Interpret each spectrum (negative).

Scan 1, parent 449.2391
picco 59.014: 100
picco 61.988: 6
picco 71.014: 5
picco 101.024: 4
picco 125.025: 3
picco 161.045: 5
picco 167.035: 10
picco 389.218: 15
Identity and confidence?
Ion formula C21H37O10-; adduct and structure open. (p = 1.00). Energy setting: 27.5.
Assigned peaks: 59.014 C2H3O2- | 71.014 C3H3O2- | 161.045 C6H9O5- | 167.035 C8H7O4-
Possible structures for C19H34O8 [M+CH3COO]- (probability): 7-Megastigmene-3,6,9-triol 9-glucoside, CC(C=CC1(O)C(C)CC(O)CC1(C)C)OC1OC(CO)C(O)C(O)C1O: 9% | Rehmaionoside B, CC(O)C=CC1(O)C(C)(C)CCCC1(C)OC1OC(CO)C(O)C(O)C1O: 4% | not listed: 87%

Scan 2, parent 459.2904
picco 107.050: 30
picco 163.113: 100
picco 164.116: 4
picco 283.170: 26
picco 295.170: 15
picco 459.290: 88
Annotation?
Ion C31H39O3-, likely [M-H]- of C31H40O3; structure open. (p = 1.00). Energy setting: 27.5.
Assigned peaks: 107.050 C7H7O- | 163.113 C11H15O- | 459.290 C31H39O3- precursor
Possible structures for C31H40O3 [M-H]- (probability): Cc1cc(Cc2cc(C)cc(C(C)(C)C)c2O)c(O)c(Cc2cc(C)cc(C(C)(C)C)c2O)c1: 48% | CCCCc1cc(C)cc(Cc2cc(C)cc(Cc3cc(C)cc(CCCC)c3O)c2O)c1O: 5% | not listed: 47%

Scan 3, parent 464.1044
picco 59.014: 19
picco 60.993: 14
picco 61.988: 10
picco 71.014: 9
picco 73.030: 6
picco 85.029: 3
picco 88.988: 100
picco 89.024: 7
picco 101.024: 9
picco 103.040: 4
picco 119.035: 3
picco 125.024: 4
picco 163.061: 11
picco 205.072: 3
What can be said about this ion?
Best formula C17H23NO14 as [M-H]-; not identified further. Energy setting: 27.5.
Assigned peaks: 59.014 C2H3O2- | 60.993 CHO3- | 71.014 C3H3O2- | 73.030 C3H5O2- | 88.988 C2HO4- | 89.024 C3H5O3- | 101.024 C4H5O3- | 103.040 C4H7O3- | 163.061 C6H11O5-

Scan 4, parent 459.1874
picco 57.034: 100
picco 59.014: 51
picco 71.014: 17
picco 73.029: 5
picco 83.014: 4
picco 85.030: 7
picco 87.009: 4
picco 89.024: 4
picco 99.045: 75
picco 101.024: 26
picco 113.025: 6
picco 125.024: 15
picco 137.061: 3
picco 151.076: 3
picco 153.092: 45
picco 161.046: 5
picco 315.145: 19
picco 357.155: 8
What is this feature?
Ion C21H31O11-, likely [M-H]- of C21H32O11; structure open. (p = 1.00). Energy setting: 27.5.
Assigned peaks: 57.034 C3H5O- | 59.014 C2H3O2- | 71.014 C3H3O2- | 73.029 C3H5O2- | 83.014 C4H3O2- | 85.030 C4H5O2- | 89.024 C3H5O3- | 99.045 C5H7O2- | 101.024 C4H5O3- | 113.025 C5H5O3- | 125.024 C6H5O3- | 153.092 C9H13O2- | 161.046 C6H9O5- | 315.145 C15H23O7- (C6H8O4 lost)

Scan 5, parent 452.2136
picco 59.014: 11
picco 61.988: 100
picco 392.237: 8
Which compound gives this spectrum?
The ion is best explained as C19H34NO11-. Energy setting: 27.5.
Assigned peaks: 59.014 C2H3O2-

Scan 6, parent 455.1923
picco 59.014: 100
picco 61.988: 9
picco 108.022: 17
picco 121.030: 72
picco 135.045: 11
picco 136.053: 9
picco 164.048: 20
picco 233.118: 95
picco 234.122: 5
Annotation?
Ion formula C22H31O10-; adduct and structure open. Class: Organooxygen compounds. (p = 0.94). Energy setting: 27.5.
Assigned peaks: 59.014 C2H3O2- | 108.022 C6H4O2-• | 121.030 C7H5O2- | 135.045 C8H7O2- | 164.048 C9H8O3-• | 233.118 C14H17O3-

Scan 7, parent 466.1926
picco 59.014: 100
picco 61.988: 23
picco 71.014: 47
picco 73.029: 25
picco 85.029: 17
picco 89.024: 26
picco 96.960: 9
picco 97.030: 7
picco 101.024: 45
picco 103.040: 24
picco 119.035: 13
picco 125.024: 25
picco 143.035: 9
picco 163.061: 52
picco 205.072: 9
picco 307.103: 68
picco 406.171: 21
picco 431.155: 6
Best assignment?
Ion formula C19H32NO12-; adduct and structure open. Class: Organooxygen compounds. (p = 0.95). Energy setting: 27.5.
Assigned peaks: 59.014 C2H3O2- | 71.014 C3H3O2- | 73.029 C3H5O2- | 85.029 C4H5O2- | 89.024 C3H5O3- | 97.030 C5H5O2- | 101.024 C4H5O3- | 103.040 C4H7O3- | 119.035 C4H7O4- | 125.024 C6H5O3- | 143.035 C6H7O4- | 163.061 C6H11O5- | 205.072 C8H13O6-

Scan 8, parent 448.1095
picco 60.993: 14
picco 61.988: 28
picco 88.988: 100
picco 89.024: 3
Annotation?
Precursor ion composition C17H22NO13-; no structure assigned. Energy setting: 27.5.
Assigned peaks: 60.993 CHO3- | 88.988 C2HO4-

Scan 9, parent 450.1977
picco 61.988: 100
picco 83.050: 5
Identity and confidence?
Formula only (level 4): ion C19H32NO11-; adduct uncertain. Energy setting: 27.5.
Assigned peaks: 83.050 C5H7O-

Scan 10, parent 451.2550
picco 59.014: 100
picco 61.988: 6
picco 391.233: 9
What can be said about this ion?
Ion formula C21H39O10-; adduct and structure open. (p = 0.99). Energy setting: 27.5.
Assigned peaks: 59.014 C2H3O2-

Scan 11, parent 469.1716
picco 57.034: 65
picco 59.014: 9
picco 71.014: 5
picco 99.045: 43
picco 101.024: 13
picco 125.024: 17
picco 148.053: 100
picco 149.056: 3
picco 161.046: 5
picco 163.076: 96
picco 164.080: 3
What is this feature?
Ion C22H29O11-, likely [M-H]- of C22H30O11; structure open. Class: Saccharolipids. (p = 1.00). Energy setting: 27.5.
Assigned peaks: 57.034 C3H5O- | 59.014 C2H3O2- | 71.014 C3H3O2- | 99.045 C5H7O2- | 101.024 C4H5O3- | 125.024 C6H5O3- | 148.053 C9H8O2-• | 161.046 C6H9O5- | 163.076 C10H11O2-
Possible structures for C22H30O11 [M-H]- (probability): C=CCc1ccc(OC2OC(COC(=O)CC(C)(O)CC(=O)O)C(O)C(O)C2O)c(OC)c1 (in silico): 15% | not listed: 85%

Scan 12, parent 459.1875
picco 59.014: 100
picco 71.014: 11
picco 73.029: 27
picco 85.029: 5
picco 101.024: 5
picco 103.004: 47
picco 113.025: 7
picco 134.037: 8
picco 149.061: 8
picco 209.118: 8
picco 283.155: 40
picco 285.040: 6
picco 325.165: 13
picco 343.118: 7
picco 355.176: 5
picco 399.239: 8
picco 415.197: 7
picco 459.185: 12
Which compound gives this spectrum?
Ion C21H31O11-, likely [M-H]- of C21H32O11; structure open. (p = 0.99). Energy setting: 27.5.
Assigned peaks: 59.014 C2H3O2- | 71.014 C3H3O2- | 73.029 C3H5O2- | 85.029 C4H5O2- | 101.024 C4H5O3- | 103.004 C3H3O4- | 113.025 C5H5O3- | 149.061 C9H9O2- | 209.118 C12H17O3- | 459.185 C21H31O11- precursor
Possible structures for C21H32O11 [M-H]- (probability): CC1CCC2C(C)C(OC3OC(C(=O)O)C(O)C(O)C3O)OC3OC4(C)CCC1C32OO4: 21% | not listed: 79%

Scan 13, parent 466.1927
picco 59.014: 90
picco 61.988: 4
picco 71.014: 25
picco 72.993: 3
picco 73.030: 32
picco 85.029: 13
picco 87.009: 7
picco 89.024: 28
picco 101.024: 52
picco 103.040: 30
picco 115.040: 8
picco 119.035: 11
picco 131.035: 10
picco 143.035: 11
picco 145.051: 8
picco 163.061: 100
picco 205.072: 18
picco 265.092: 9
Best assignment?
Ion formula C19H32NO12-; adduct and structure open. Class: Organooxygen compounds. (p = 0.95). Energy setting: 27.5.
Assigned peaks: 59.014 C2H3O2- | 71.014 C3H3O2- | 73.030 C3H5O2- | 85.029 C4H5O2- | 87.009 C3H3O3- | 89.024 C3H5O3- | 101.024 C4H5O3- | 103.040 C4H7O3- | 115.040 C5H7O3- | 119.035 C4H7O4- | 131.035 C5H7O4- | 143.035 C6H7O4- | 145.051 C6H9O4- | 163.061 C6H11O5- | 205.072 C8H13O6-

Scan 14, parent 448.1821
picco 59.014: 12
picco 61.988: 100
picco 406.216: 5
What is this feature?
Level 4: C19H30NO11-. Energy setting: 27.5.
Assigned peaks: 59.014 C2H3O2-

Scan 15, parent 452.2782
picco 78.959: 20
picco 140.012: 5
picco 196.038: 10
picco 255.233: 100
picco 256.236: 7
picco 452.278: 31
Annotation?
Level 3: LPE 16:0 | C21H44NO7P | [M-H]-. Branching and the place of the chain on the backbone are not determined. Energy setting: 27.5.
Assigned peaks: 78.959 O3P- | 140.012 C2H7NO4P- | 196.038 C5H11NO5P- | 452.278 C21H43NO7P- precursor

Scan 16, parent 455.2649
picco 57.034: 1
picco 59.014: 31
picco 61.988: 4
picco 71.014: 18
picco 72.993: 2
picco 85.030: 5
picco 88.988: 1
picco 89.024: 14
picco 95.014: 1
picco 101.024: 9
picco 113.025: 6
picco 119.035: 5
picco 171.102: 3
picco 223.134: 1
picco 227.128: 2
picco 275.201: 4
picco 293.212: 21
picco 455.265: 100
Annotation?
Ion formula C24H39O8-; adduct and structure open. (p = 1.00). Energy setting: 27.5.
Assigned peaks: 57.034 C3H5O- | 59.014 C2H3O2- | 71.014 C3H3O2- | 72.993 C2HO3- | 85.030 C4H5O2- | 88.988 C2HO4- | 89.024 C3H5O3- | 95.014 C5H3O2- | 101.024 C4H5O3- | 113.025 C5H5O3- | 119.035 C4H7O4- | 171.102 C9H15O3- | 223.134 C13H19O3- | 455.265 C24H39O8- precursor

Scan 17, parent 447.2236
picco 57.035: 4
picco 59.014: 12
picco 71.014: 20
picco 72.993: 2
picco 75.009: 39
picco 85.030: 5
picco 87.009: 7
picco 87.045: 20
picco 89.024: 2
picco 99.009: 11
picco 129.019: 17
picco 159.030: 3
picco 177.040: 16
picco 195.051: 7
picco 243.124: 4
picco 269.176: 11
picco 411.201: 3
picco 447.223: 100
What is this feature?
Ion formula C21H35O10-; adduct and structure open. (p = 0.99). Energy setting: 27.5.
Assigned peaks: 57.035 C3H5O- | 59.014 C2H3O2- | 71.014 C3H3O2- | 72.993 C2HO3- | 75.009 C2H3O3- | 85.030 C4H5O2- | 87.009 C3H3O3- | 87.045 C4H7O2- | 89.024 C3H5O3- | 99.009 C4H3O3- | 129.019 C5H5O4- | 159.030 C6H7O5- | 177.040 C6H9O6- | 195.051 C6H11O7- | 243.124 C12H19O5- | 447.223 C21H35O10- precursor

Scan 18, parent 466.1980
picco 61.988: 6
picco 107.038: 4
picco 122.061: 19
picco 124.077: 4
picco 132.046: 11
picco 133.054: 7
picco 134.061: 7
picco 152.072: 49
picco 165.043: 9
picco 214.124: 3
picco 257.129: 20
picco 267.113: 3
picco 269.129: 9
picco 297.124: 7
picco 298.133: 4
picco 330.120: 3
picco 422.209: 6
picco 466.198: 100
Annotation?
Ion formula C25H28N3O6-; adduct and structure open. (p = 0.98). Energy setting: 27.5.
Assigned peaks: 122.061 C7H8NO- | 124.077 C7H10NO- | 132.046 C8H6NO- | 133.054 C8H7NO-• | 134.061 C8H8NO- | 152.072 C8H10NO2- | 165.043 C8H7NO3-• | 214.124 C14H16NO- | 269.129 C16H17N2O2- (C9H11NO4 lost) | 422.209 C24H28N3O4- (CO2 lost) | 466.198 C25H28N3O6- precursor

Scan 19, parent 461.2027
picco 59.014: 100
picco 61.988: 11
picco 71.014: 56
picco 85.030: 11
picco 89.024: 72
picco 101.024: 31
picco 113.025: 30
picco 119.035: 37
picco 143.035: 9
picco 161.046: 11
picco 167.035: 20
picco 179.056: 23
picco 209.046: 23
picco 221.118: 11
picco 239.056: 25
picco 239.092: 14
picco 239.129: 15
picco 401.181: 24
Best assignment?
Ion formula C21H33O11-; adduct and structure open. (p = 1.00). Energy setting: 27.5.
Assigned peaks: 59.014 C2H3O2- | 71.014 C3H3O2- | 85.030 C4H5O2- | 89.024 C3H5O3- | 101.024 C4H5O3- | 113.025 C5H5O3- | 119.035 C4H7O4- | 143.035 C6H7O4- | 161.046 C6H9O5- | 167.035 C8H7O4- | 179.056 C6H11O6- | 209.046 C10H9O5- | 221.118 C13H17O3- | 239.092 C12H15O5-

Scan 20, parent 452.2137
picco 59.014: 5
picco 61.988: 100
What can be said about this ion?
Level 4: C19H34NO11-. Energy setting: 27.5.
Assigned peaks: 59.014 C2H3O2-

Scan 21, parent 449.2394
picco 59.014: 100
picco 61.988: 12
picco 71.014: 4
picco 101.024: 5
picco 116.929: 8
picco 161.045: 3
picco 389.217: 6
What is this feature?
Ion formula C21H37O10-; adduct and structure open. (p = 1.00). Energy setting: 27.5.
Assigned peaks: 59.014 C2H3O2- | 71.014 C3H3O2- | 101.024 C4H5O3-

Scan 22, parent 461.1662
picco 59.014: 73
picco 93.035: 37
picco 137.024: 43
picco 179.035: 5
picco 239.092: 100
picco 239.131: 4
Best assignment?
Ion C20H29O12-, likely [M+CH3COO]- of C18H26O10; structure open. (p = 0.91). Energy setting: 27.5.
Assigned peaks: 59.014 C2H3O2- | 93.035 C6H5O- | 137.024 C7H5O3- | 179.035 C9H7O4- | 239.092 C12H15O5- | 239.131 C13H19O4-

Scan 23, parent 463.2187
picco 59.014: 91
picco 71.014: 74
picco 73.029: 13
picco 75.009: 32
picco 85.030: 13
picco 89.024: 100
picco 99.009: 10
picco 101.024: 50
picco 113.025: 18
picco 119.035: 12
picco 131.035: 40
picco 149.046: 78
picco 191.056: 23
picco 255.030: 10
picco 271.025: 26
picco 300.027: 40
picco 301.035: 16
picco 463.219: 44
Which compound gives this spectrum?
Ion C21H35O11-, likely [M-H]- of C21H36O11; structure open. Class: Prenol lipids. (p = 0.95). Energy setting: 27.5.
Assigned peaks: 59.014 C2H3O2- | 71.014 C3H3O2- | 73.029 C3H5O2- | 75.009 C2H3O3- | 85.030 C4H5O2- | 89.024 C3H5O3- | 99.009 C4H3O3- | 101.024 C4H5O3- | 113.025 C5H5O3- | 119.035 C4H7O4- | 131.035 C5H7O4- | 149.046 C5H9O5- | 191.056 C7H11O6- | 463.219 C21H35O11- precursor

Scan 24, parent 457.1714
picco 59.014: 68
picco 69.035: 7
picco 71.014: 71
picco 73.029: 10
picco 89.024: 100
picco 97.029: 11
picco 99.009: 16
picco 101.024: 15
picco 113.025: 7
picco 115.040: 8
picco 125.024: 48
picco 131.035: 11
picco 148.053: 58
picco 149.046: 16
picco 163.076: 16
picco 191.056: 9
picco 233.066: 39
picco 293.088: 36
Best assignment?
Ion C21H29O11-, likely [M-H]- of C21H30O11; structure open. (p = 1.00). Energy setting: 27.5.
Assigned peaks: 59.014 C2H3O2- | 69.035 C4H5O- | 71.014 C3H3O2- | 73.029 C3H5O2- | 89.024 C3H5O3- | 97.029 C5H5O2- | 99.009 C4H3O3- | 101.024 C4H5O3- | 113.025 C5H5O3- | 115.040 C5H7O3- | 125.024 C6H5O3- | 131.035 C5H7O4- | 148.053 C9H8O2-• | 149.046 C5H9O5- | 163.076 C10H11O2- | 191.056 C7H11O6-
Possible structures for C21H30O11 [M-H]- (probability): 2-Methoxy-4-allylphenyl 6-O-apio-furanosyl-glucopyranoside, C=CCc1ccc(OC2OC(COC3OCC(O)(CO)C3O)C(O)C(O)C2O)c(OC)c1: 46% | Gein, C=CCc1ccc(OC2OC(COC3OCC(O)C(O)C3O)C(O)C(O)C2O)c(OC)c1: 5% | not listed: 49%

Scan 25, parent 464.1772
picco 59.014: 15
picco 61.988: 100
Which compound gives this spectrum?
Level 4: C19H30NO12-. Energy setting: 27.5.
Assigned peaks: 59.014 C2H3O2-

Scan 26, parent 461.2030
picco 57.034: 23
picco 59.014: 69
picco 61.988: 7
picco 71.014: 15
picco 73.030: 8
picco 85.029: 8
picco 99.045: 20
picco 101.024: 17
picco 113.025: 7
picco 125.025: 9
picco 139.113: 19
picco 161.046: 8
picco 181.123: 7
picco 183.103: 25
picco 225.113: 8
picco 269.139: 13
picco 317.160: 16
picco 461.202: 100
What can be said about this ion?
Ion C21H33O11-, likely [M-H]- of C21H34O11; structure open. Class: Saccharolipids. (p = 0.95). Energy setting: 27.5.
Assigned peaks: 57.034 C3H5O- | 59.014 C2H3O2- | 71.014 C3H3O2- | 73.030 C3H5O2- | 85.029 C4H5O2- | 99.045 C5H7O2- | 101.024 C4H5O3- | 113.025 C5H5O3- | 125.025 C6H5O3- | 139.113 C9H15O- | 161.046 C6H9O5- | 181.123 C11H17O2- | 183.103 C10H15O3- | 461.202 C21H33O11- precursor

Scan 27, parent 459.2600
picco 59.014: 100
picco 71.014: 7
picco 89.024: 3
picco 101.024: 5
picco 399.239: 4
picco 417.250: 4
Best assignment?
Ion C23H39O9-, likely [M-H]- of C23H40O9; structure open. (p = 0.74). Energy setting: 27.5.
Assigned peaks: 59.014 C2H3O2- | 71.014 C3H3O2- | 101.024 C4H5O3-

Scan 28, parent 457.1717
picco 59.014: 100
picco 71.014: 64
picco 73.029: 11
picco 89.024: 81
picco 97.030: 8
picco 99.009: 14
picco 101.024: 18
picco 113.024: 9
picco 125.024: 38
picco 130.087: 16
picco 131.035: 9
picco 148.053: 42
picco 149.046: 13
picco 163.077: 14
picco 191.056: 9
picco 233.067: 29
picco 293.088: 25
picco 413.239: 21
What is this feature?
Ion C21H29O11-, likely [M-H]- of C21H30O11; structure open. Class: Organooxygen compounds. (p = 0.99). Energy setting: 27.5.
Assigned peaks: 59.014 C2H3O2- | 71.014 C3H3O2- | 73.029 C3H5O2- | 89.024 C3H5O3- | 97.030 C5H5O2- | 99.009 C4H3O3- | 101.024 C4H5O3- | 113.024 C5H5O3- | 125.024 C6H5O3- | 131.035 C5H7O4- | 148.053 C9H8O2-• | 149.046 C5H9O5- | 163.077 C10H11O2- | 191.056 C7H11O6- | 233.067 C9H13O7- | 293.088 C11H17O9- (C10H12O2 lost)
Possible structures for C21H30O11 [M-H]- (probability): 2-Methoxy-4-allylphenyl 6-O-apio-furanosyl-glucopyranoside, C=CCc1ccc(OC2OC(COC3OCC(O)(CO)C3O)C(O)C(O)C2O)c(OC)c1: 46% | Gein, C=CCc1ccc(OC2OC(COC3OCC(O)C(O)C3O)C(O)C(O)C2O)c(OC)c1: 5% | not listed: 49%

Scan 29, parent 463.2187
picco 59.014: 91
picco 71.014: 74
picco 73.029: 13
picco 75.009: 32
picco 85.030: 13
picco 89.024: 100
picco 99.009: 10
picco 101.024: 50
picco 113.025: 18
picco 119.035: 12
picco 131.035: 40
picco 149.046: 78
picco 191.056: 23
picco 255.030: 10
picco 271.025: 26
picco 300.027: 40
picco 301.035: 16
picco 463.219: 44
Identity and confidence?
Ion C21H35O11-, likely [M-H]- of C21H36O11; structure open. Class: Prenol lipids. (p = 0.95). Energy setting: 27.5.
Assigned peaks: 59.014 C2H3O2- | 71.014 C3H3O2- | 73.029 C3H5O2- | 75.009 C2H3O3- | 85.030 C4H5O2- | 89.024 C3H5O3- | 99.009 C4H3O3- | 101.024 C4H5O3- | 113.025 C5H5O3- | 119.035 C4H7O4- | 131.035 C5H7O4- | 149.046 C5H9O5- | 191.056 C7H11O6- | 463.219 C21H35O11- precursor

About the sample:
Species named by the depositors: Sedum alfredii
MS platform: Q Exactive
Title: Reference metabolome of Sedum alfredii, several tissues, redundant spectra removed
